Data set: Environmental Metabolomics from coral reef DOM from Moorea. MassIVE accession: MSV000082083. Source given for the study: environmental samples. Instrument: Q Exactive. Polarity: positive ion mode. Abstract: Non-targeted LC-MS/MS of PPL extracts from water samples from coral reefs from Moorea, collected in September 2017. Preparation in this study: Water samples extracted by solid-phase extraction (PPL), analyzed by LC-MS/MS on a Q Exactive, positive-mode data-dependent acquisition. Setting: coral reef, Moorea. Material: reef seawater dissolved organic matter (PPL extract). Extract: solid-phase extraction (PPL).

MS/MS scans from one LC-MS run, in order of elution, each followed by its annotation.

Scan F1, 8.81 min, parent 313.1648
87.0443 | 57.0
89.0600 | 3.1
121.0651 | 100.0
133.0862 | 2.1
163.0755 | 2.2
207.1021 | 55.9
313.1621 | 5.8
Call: Likely formula C16H24O6 ([M+H]+, ion C16H25O6+). (p = 0.85).
Chance of each structure for C16H24O6 [M+H]+: COc1ccc(CCC(=O)OCCOCCOCCO)cc1 (in silico), p=16%; other, p=84%
Fragment ions: 87.0443 C4H7O2+; 121.0651 C8H9O+; 207.1021 C12H15O3+; 313.1621 C16H25O6+ (precursor)

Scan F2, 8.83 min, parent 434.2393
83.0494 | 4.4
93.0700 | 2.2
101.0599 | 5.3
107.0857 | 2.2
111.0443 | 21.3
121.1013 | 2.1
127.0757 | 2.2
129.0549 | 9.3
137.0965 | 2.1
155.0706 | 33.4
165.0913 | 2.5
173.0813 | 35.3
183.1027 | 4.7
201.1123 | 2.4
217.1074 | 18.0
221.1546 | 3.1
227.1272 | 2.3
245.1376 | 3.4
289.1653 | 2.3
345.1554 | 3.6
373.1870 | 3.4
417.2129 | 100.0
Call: Likely formula C20H32O9 ([M+NH4]+, ion C20H36NO9+). (p = 0.95).
Chance of each structure for C20H32O9 [M+NH4]+: O=C1CCCCC(=O)OCCOCCOC(=O)CCCCC(=O)OCCCCO1 (in silico), p=15%; other, p=85%
Fragment ions: 83.0494 C5H7O+; 101.0599 C5H9O2+; 111.0443 C6H7O2+; 129.0549 C6H9O3+; 155.0706 C8H11O3+; 173.0813 C8H13O4+; 183.1027 C10H15O3+; 217.1074 C10H17O5+; 417.2129 C20H33O9+ (loss of NH3)

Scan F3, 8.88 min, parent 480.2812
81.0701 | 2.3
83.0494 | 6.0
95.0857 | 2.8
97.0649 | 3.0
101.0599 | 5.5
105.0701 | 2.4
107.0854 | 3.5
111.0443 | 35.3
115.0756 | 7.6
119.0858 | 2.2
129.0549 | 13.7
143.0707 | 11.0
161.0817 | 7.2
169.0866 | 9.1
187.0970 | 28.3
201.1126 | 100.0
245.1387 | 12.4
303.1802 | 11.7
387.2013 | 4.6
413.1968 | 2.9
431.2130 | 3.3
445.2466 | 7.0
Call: Likely formula C22H38O10 ([M+NH4]+, ion C22H42NO10+). (p = 0.99).
Fragment ions: 83.0494 C5H7O+; 101.0599 C5H9O2+; 111.0443 C6H7O2+; 115.0756 C6H11O2+; 129.0549 C6H9O3+; 143.0707 C7H11O3+; 161.0817 C7H13O4+; 169.0866 C9H13O3+; 187.0970 C9H15O4+; 201.1126 C10H17O4+; 245.1387 C12H21O5+; 303.1802 C15H27O6+; 387.2013 C19H31O8+ (loss of C3H11NO2)

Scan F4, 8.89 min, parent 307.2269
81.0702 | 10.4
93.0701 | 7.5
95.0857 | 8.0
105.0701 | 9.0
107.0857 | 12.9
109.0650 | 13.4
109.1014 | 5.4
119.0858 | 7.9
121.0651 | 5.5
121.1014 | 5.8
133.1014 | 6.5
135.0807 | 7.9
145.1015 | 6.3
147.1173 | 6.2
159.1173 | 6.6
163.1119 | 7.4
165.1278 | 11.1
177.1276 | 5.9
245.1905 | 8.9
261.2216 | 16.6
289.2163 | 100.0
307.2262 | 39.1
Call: The ion is C19H31O3+. (p = 1.00).
Fragment ions: 81.0702 C6H9+; 93.0701 C7H9+; 95.0857 C7H11+; 105.0701 C8H9+; 107.0857 C8H11+; 109.0650 C7H9O+; 109.1014 C8H13+; 119.0858 C9H11+; 121.0651 C8H9O+; 121.1014 C9H13+; 133.1014 C10H13+; 135.0807 C9H11O+; 145.1015 C11H13+; 147.1173 C11H15+; 159.1173 C12H15+; 163.1119 C11H15O+; 165.1278 C11H17O+; 177.1276 C12H17O+; 245.1905 C17H25O+ (loss of C2H6O2); 261.2216 C18H29O+ (loss of CH2O2); 289.2163 C19H29O2+ (loss of H2O); 307.2262 C19H31O3+ (precursor)

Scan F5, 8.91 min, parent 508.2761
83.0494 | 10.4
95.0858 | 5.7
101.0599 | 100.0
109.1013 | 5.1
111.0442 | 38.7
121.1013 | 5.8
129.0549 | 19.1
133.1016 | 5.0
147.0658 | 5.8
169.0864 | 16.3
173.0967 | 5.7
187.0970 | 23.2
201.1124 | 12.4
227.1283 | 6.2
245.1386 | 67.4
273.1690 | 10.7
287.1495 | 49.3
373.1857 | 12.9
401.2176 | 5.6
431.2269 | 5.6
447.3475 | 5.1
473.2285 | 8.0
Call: Likely formula C23H38O11 ([M+NH4]+, ion C23H42NO11+). (p = 0.85).
Fragment ions: 83.0494 C5H7O+; 95.0858 C7H11+; 101.0599 C5H9O2+; 109.1013 C8H13+; 111.0442 C6H7O2+; 121.1013 C9H13+; 129.0549 C6H9O3+; 133.1016 C10H13+; 147.0658 C6H11O4+; 169.0864 C9H13O3+; 173.0967 C12H13O+; 187.0970 C9H15O4+; 201.1124 C10H17O4+; 227.1283 C12H19O4+; 245.1386 C12H21O5+; 287.1495 C14H23O6+; 373.1857 C18H29O8+; 401.2176 C20H33O8+; 431.2269 C21H35O9+ (loss of C2H7NO2)

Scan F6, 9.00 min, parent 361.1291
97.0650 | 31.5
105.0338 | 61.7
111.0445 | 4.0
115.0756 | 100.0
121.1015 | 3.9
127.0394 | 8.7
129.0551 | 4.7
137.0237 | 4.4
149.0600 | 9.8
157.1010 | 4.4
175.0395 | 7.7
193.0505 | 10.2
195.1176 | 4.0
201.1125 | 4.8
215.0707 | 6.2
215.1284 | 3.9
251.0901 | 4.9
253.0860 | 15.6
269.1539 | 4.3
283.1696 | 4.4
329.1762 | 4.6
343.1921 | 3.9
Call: The ion is C19H21O7+. (p = 1.00).
Fragment ions: 97.0650 C6H9O+; 105.0338 C7H5O+; 111.0445 C6H7O2+; 115.0756 C6H11O2+; 127.0394 C6H7O3+; 129.0551 C6H9O3+; 137.0237 C7H5O3+; 149.0600 C9H9O2+; 157.1010 C12H13+; 175.0395 C10H7O3+; 193.0505 C10H9O4+; 215.0707 C13H11O3+; 253.0860 C16H13O3+

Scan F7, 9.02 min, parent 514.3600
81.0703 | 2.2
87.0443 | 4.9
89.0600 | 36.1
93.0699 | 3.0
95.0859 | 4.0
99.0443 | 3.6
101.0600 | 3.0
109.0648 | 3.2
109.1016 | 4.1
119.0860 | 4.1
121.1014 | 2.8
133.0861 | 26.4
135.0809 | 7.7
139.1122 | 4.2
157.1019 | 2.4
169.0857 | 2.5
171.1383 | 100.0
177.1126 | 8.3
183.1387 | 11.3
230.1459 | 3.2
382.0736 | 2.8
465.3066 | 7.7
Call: Likely formula C24H48O10 ([M+NH4]+, ion C24H52NO10+). (p = 0.99).
Fragment ions: 87.0443 C4H7O2+; 89.0600 C4H9O2+; 95.0859 C7H11+; 109.1016 C8H13+; 119.0860 C9H11+; 133.0861 C6H13O3+; 135.0809 C9H11O+; 139.1122 C9H15O+; 171.1383 C10H19O2+; 177.1126 C8H17O4+; 183.1387 C11H19O2+; 465.3066 C23H45O9+ (loss of CH7NO)

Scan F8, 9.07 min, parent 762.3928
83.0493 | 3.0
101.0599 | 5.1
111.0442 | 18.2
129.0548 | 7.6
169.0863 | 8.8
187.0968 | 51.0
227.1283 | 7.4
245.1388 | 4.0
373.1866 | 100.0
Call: The ion is C36H60NO16+. (p = 0.97).
Fragment ions: 101.0599 C5H9O2+; 111.0442 C6H7O2+; 129.0548 C6H9O3+; 169.0863 C9H13O3+; 187.0968 C9H15O4+; 227.1283 C12H19O4+; 245.1388 C12H21O5+; 373.1866 C18H29O8+

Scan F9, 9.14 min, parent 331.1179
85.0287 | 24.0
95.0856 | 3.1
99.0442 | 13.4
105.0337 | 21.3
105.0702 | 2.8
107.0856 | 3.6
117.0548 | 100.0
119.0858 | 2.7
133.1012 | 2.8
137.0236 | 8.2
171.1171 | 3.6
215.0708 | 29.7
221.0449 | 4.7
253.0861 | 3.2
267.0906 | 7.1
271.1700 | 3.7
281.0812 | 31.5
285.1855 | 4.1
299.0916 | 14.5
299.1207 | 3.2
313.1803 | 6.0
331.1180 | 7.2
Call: Likely formula C18H18O6 ([M+H]+, ion C18H19O6+). (p = 0.97).
Fragment ions: 85.0287 C4H5O2+; 99.0442 C5H7O2+; 105.0337 C7H5O+; 117.0548 C5H9O3+; 137.0236 C7H5O3+; 215.0708 C13H11O3+; 221.0449 C11H9O5+; 281.0812 C17H13O4+ (loss of CH6O2); 299.0916 C17H15O5+ (loss of CH4O); 331.1180 C18H19O6+ (precursor)

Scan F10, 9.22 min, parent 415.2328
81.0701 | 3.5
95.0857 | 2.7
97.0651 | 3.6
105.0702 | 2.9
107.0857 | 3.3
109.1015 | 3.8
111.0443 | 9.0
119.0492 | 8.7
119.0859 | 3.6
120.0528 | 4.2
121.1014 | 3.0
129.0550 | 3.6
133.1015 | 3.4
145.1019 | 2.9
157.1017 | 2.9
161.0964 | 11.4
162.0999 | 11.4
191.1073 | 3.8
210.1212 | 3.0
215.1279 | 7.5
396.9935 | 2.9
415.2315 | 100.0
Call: The ion is C21H35O8+. Another ion of the same compound would help confirm this. (p = 0.92).
Fragment ions: 81.0701 C6H9+; 95.0857 C7H11+; 97.0651 C6H9O+; 105.0702 C8H9+; 107.0857 C8H11+; 109.1015 C8H13+; 111.0443 C6H7O2+; 119.0492 C8H7O+; 119.0859 C9H11+; 121.1014 C9H13+; 129.0550 C6H9O3+; 133.1015 C10H13+; 145.1019 C11H13+; 157.1017 C12H13+; 161.0964 C11H13O+; 191.1073 C12H15O2+; 215.1279 C11H19O4+; 415.2315 C21H35O8+ (precursor)

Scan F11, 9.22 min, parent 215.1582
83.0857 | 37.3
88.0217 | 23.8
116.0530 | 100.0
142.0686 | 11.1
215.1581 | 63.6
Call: Likely formula C11H22N2S ([M+H]+, ion C11H23N2S+). (p = 0.95).
Fragment ions: 83.0857 C6H11+; 88.0217 C3H6NS+; 116.0530 C5H10NS+ (loss of C6H13N); 142.0686 C7H12NS+ (loss of C4H11N); 215.1581 C11H23N2S+ (precursor)

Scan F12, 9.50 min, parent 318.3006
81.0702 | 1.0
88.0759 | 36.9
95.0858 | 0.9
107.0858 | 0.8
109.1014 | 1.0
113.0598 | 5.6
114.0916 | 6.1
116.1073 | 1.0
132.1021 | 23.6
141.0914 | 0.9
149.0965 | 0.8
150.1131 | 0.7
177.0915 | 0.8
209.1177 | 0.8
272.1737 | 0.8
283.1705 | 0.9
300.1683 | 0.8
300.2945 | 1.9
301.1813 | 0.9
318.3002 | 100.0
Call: Likely formula C18H39NO3 ([M+H]+, ion C18H40NO3+). (p = 0.94).
Fragment ions: 88.0759 C4H10NO+; 113.0598 C6H9O2+; 114.0916 C6H12NO+; 132.1021 C6H14NO2+; 318.3002 C18H40NO3+ (precursor)
